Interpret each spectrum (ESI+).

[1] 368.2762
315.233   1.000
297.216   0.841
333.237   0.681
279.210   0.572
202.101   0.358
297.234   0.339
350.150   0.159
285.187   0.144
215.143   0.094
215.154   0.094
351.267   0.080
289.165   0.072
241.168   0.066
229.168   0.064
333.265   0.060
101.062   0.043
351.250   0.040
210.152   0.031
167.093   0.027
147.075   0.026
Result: Composition C21H38NO4+; not identified further. It comes off at 16.4 min.
Structure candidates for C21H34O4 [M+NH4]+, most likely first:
  Tetrahydrocorticosterone, CC12CC(O)C3C(CCC4CC(O)CCC43C)C1CCC2C(=O)CO (0.21)
  Carboprostacyclin, CCCCCC(O)C=CC1C(O)CC2CC(=CCCCC(=O)O)CC21 (0.07)
  something else (0.72)
Peak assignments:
  101.062 C5H9O2+
  279.210 C21H27+
  315.233 C21H31O2+

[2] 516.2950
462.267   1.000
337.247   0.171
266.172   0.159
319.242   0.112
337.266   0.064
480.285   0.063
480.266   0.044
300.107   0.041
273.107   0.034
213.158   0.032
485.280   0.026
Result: C26H46NO7S+; most likely C26H45NO7S as [M+H]+. No structure assigned. Likely class: Steroids and steroid derivatives. It comes off at 16.2 min.
Structure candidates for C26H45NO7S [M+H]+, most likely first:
  Taurocholic acid, CC(CCC(=O)NCCS(=O)(=O)O)C1CCC2C3C(O)CC4CC(O)CCC4(C)C3CC(O)C12C (0.32)
  CC(CCC(=O)NCCS(=O)(=O)O)C1CCC2C3(O)CCC4CC(O)CCC4(C)C3CC(O)C12C (0.06)
  something else (0.62)
Peak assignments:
  300.107 C13H18NO7+
  319.242 C24H31+
  462.267 C26H40NO4S+

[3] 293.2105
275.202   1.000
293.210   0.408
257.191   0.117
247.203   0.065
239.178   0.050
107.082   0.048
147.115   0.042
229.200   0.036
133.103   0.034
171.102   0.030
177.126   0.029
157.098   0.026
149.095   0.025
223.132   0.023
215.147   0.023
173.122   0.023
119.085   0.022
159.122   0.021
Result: Composition C18H29O3+; not identified further. It comes off at 16.0 min.
Peak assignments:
  257.191 C18H25O+
  275.202 C18H27O2+
  293.210 C18H29O3+ (precursor)

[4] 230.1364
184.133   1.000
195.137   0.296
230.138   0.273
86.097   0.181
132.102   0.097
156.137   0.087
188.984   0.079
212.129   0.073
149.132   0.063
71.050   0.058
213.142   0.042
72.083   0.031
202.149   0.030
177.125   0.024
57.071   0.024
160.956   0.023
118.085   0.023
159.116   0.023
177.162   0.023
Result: C11H20NO4+; most likely C11H19NO4 as [M+H]+. No structure assigned. Likely class: Carboxylic acids and derivatives. It comes off at 16.4 min.
Peak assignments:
  71.050 C4H7O+
  86.097 C5H12N+
  132.102 C6H14NO2+
  156.137 C9H18NO+
  184.133 C10H18NO2+
  212.129 C11H18NO3+
  230.138 C11H20NO4+ (precursor)

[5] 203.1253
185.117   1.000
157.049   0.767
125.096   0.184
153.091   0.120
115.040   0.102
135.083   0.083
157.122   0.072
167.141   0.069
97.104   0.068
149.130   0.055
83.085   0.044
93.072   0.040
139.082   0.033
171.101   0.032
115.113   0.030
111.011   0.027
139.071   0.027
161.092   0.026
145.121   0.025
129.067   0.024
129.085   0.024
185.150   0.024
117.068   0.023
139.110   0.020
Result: C10H19O4+; most likely C10H18O4 as [M+H]+. No structure assigned. It comes off at 16.0 min.
Structure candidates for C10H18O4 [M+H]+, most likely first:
  COC(=O)CCCCCCCC(=O)O (0.34)
  Sebacic acid, O=C(O)CCCCCCCCC(=O)O (0.06)
  something else (0.60)
Peak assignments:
  83.085 C6H11+
  93.072 C7H9+
  115.040 C5H7O3+
  125.096 C8H13O+
  153.091 C9H13O2+
  157.122 C9H17O2+
  185.117 C10H17O3+

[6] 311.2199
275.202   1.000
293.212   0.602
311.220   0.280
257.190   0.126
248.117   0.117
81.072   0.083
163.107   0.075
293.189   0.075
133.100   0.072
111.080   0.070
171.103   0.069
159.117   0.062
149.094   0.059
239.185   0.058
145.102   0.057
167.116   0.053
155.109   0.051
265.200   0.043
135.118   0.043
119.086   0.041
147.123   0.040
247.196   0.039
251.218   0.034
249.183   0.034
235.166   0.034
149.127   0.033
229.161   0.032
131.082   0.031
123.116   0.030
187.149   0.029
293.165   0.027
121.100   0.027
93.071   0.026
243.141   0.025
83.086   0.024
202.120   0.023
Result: Composition C18H31O4+; not identified further. It comes off at 15.9 min.
Peak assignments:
  81.072 C6H9+
  111.080 C7H11O+
  119.086 C9H11+
  133.100 C10H13+
  135.118 C10H15+
  145.102 C11H13+
  159.117 C12H15+
  171.103 C9H15O3+
  257.190 C18H25O+
  275.202 C18H27O2+
  293.212 C18H29O3+
  311.220 C18H31O4+ (precursor)

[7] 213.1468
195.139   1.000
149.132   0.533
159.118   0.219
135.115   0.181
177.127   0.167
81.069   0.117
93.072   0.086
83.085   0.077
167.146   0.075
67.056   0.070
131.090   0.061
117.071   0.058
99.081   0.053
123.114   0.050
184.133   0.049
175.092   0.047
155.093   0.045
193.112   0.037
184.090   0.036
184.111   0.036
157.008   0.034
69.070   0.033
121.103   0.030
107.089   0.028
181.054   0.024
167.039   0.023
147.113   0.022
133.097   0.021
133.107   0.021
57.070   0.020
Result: C12H21O3+; most likely C12H20O3 as [M+H]+. No structure assigned. It comes off at 16.0 min.
Peak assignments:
  67.056 C5H7+
  81.069 C6H9+
  83.085 C6H11+
  99.081 C6H11O+
  117.071 C9H9+
  149.132 C11H17+
  159.118 C12H15+
  177.127 C12H17O+
  195.139 C12H19O2+

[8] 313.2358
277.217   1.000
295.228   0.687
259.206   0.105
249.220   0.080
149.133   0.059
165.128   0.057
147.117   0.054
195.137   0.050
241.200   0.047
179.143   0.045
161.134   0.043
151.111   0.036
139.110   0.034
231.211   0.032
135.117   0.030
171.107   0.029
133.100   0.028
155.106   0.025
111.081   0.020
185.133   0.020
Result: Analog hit: FA 18:2;O | [M+H]+ | delta +15.9949 | +O. Likely C18H32O4, observed as [M+H]+. Treat the relationship as a lead only. It comes off at 16.4 min.
Peak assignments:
  111.081 C7H11O+
  133.100 C10H13+
  135.117 C10H15+
  147.117 C11H15+
  149.133 C11H17+
  155.106 C9H15O2+
  161.134 C12H17+
  165.128 C11H17O+
  179.143 C12H19O+
  195.137 C12H19O2+
  249.220 C17H29O+
  259.206 C18H27O+
  277.217 C18H29O2+
  295.228 C18H31O3+

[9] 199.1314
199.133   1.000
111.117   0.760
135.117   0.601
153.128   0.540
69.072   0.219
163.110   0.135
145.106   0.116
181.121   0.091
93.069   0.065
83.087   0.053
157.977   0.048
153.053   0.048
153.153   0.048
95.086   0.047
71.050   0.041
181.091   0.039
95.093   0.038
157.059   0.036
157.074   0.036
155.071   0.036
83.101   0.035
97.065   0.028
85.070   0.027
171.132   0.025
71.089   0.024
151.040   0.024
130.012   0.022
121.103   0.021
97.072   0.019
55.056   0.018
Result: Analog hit: Sebacic acid | O=C(O)CCCCCCCCC(=O)O | [M+H-H2O]+ | delta +14.0157 | +CH2. Ion formula C11H19O3+. The scaffold is a hypothesis. It comes off at 15.8 min.
Peak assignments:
  69.072 C5H9+
  83.087 C6H11+
  93.069 C7H9+
  95.086 C7H11+
  97.065 C6H9O+
  111.117 C8H15+
  121.103 C9H13+
  135.117 C10H15+
  153.128 C10H17O+
  181.121 C11H17O2+
  199.133 C11H19O3+ (precursor)

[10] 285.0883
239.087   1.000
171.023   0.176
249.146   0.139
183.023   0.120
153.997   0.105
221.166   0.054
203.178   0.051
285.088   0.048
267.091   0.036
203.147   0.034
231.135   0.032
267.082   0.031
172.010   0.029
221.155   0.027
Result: C12H17N2O4S+; most likely C12H16N2O4S as [M+H]+. No structure assigned. It comes off at 16.3 min.
Structure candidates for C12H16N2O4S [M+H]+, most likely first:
  CCC(C)C(NC(=O)c1cc(C(N)=O)cs1)C(=O)O (0.19)
  3-methyl-2-[(2-nitrophenyl)sulfanylamino]pentanoic acid, CCC(C)C(NSc1ccccc1[N+](=O)[O-])C(=O)O (0.12)
  something else (0.69)
Peak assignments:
  153.997 C6H4NO2S+
  171.023 C6H7N2O2S+
  183.023 C7H7N2O2S+
  239.087 C11H15N2O2S+
  285.088 C12H17N2O4S+ (precursor)

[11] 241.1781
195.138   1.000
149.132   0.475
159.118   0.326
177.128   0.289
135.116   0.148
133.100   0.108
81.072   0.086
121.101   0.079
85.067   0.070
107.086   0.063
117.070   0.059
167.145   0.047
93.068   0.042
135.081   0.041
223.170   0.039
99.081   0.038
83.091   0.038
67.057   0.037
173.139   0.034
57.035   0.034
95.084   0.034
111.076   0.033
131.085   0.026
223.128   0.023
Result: C14H25O3+; most likely C14H24O3 as [M+H]+. No structure assigned. It comes off at 16.4 min.
Structure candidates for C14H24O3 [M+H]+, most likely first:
  ethyl 7-(2-oxocyclopentyl)heptanoate, CCOC(=O)CCCCCCC1CCCC1=O (0.26)
  ethyl 6-(2-oxocyclohexyl)hexanoate, CCOC(=O)CCCCCC1CCCCC1=O (0.04)
  something else (0.70)
Peak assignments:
  85.067 C5H9O+
  107.086 C8H11+
  117.070 C9H9+
  121.101 C9H13+
  135.116 C10H15+
  149.132 C11H17+
  159.118 C12H15+
  167.145 C11H19O+
  177.128 C12H17O+
  195.138 C12H19O2+

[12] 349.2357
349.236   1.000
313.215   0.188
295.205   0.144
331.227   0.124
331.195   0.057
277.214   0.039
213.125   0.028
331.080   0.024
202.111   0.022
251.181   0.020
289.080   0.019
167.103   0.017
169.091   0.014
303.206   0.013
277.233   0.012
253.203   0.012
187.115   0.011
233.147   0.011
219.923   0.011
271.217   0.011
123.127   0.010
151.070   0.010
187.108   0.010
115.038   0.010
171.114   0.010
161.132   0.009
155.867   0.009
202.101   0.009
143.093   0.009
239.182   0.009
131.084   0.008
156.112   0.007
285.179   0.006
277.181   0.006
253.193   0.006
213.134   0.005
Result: C21H33O4+; most likely C21H32O4 as [M+H]+. No structure assigned. Likely class: Steroids and steroid derivatives. It comes off at 16.2 min.
Structure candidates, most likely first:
  Alfadolone, CC12CC(=O)C3C(CCC4CC(O)CCC43C)C1CCC2C(=O)CO as [M+H]+ (0.24)
  3,17,20-trihydroxy-pregn-5-en-11-one, CC(O)C1(O)CCC2C3CC=C4CC(O)CCC4(C)C3C(=O)CC21C as [M+H]+ (0.08)
  CC12CCC(O)CC1CCC1C2C(O)CC2(C)C1CCC2(O)C(=O)CO as [M+H-H2O]+ (0.06)
  something else (0.62)
Peak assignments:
  115.038 C5H7O3+
  161.132 C12H17+
  239.182 C18H23+
  251.181 C19H23+
  295.205 C21H27O+
  313.215 C21H29O2+
  331.227 C21H31O3+
  349.236 C21H33O4+ (precursor)

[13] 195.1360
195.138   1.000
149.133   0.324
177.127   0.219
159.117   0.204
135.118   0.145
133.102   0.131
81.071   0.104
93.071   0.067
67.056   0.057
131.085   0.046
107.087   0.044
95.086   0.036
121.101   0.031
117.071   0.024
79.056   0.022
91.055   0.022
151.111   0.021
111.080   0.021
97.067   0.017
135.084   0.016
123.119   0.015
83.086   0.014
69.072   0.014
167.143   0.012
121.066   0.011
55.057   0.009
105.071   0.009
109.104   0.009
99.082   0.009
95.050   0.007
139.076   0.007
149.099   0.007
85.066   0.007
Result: Composition C12H19O2+; not identified further. It comes off at 16.4 min.
Peak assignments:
  79.056 C6H7+
  81.071 C6H9+
  83.086 C6H11+
  91.055 C7H7+
  93.071 C7H9+
  95.086 C7H11+
  97.067 C6H9O+
  107.087 C8H11+
  111.080 C7H11O+
  117.071 C9H9+
  121.101 C9H13+
  123.119 C9H15+
  131.085 C10H11+
  133.102 C10H13+
  135.118 C10H15+
  149.133 C11H17+
  151.111 C10H15O+
  159.117 C12H15+
  177.127 C12H17O+
  195.138 C12H19O2+ (precursor)

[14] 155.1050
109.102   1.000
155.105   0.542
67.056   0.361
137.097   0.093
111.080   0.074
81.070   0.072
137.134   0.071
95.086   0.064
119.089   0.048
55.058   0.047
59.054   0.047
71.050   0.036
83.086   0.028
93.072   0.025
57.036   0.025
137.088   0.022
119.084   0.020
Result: Composition C9H15O2+; not identified further. It comes off at 16.4 min.
Peak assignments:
  67.056 C5H7+
  81.070 C6H9+
  95.086 C7H11+
  109.102 C8H13+
  111.080 C7H11O+
  137.097 C9H13O+
  155.105 C9H15O2+ (precursor)

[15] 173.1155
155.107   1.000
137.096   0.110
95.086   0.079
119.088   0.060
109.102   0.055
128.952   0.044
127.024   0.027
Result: C9H17O3+; most likely C9H16O3 as [M+H]+. No structure assigned. It comes off at 15.8 min.
Structure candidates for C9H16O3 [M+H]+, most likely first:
  4-oxononanoic acid, CCCCCC(=O)CCC(=O)O (0.15)
  6-(2-hydroxybutyl)oxan-2-one, CCC(O)CC1CCCC(=O)O1 (0.06)
  something else (0.79)
Peak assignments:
  95.086 C7H11+
  109.102 C8H13+
  137.096 C9H13O+
  155.107 C9H15O2+

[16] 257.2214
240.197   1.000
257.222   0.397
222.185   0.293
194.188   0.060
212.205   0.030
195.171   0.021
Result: Composition C14H29N2O2+; not identified further. Likely class: Fatty Acyls. It comes off at 15.8 min.
Structure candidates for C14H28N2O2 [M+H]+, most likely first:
  tetradecanediamide, NC(=O)CCCCCCCCCCCCC(N)=O (0.24)
  something else (0.76)
Peak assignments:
  222.185 C14H24NO+
  240.197 C14H26NO2+
  257.222 C14H29N2O2+ (precursor)

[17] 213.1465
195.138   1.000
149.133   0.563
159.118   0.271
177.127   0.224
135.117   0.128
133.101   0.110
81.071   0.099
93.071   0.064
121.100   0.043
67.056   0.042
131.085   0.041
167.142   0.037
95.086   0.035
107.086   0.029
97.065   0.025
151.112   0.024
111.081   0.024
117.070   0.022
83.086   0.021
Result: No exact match. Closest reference: Loliolide, CC1(C)CC(O)CC2(C)OC(=O)C=C12 ([M+H]+ 197.1172), shifted by +16.0313 (+CH4). So [M+H]+ of C12H20O3. The scaffold is a hypothesis. It comes off at 16.4 min.
Peak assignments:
  81.071 C6H9+
  93.071 C7H9+
  95.086 C7H11+
  107.086 C8H11+
  111.081 C7H11O+
  121.100 C9H13+
  131.085 C10H11+
  133.101 C10H13+
  135.117 C10H15+
  149.133 C11H17+
  151.112 C10H15O+
  159.118 C12H15+
  177.127 C12H17O+
  195.138 C12H19O2+

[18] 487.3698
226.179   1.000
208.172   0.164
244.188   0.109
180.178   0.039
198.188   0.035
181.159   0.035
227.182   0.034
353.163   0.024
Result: Composition C26H51N2O6+; not identified further. It comes off at 16.3 min.
Peak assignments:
  208.172 C13H22NO+
  226.179 C13H24NO2+

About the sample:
Acquired on: TripleTOF 5600
Treatment: 1 M NaCl (optimal)
Material: culture medium
Method: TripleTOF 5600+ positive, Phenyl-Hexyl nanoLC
Run type: medium control
Study: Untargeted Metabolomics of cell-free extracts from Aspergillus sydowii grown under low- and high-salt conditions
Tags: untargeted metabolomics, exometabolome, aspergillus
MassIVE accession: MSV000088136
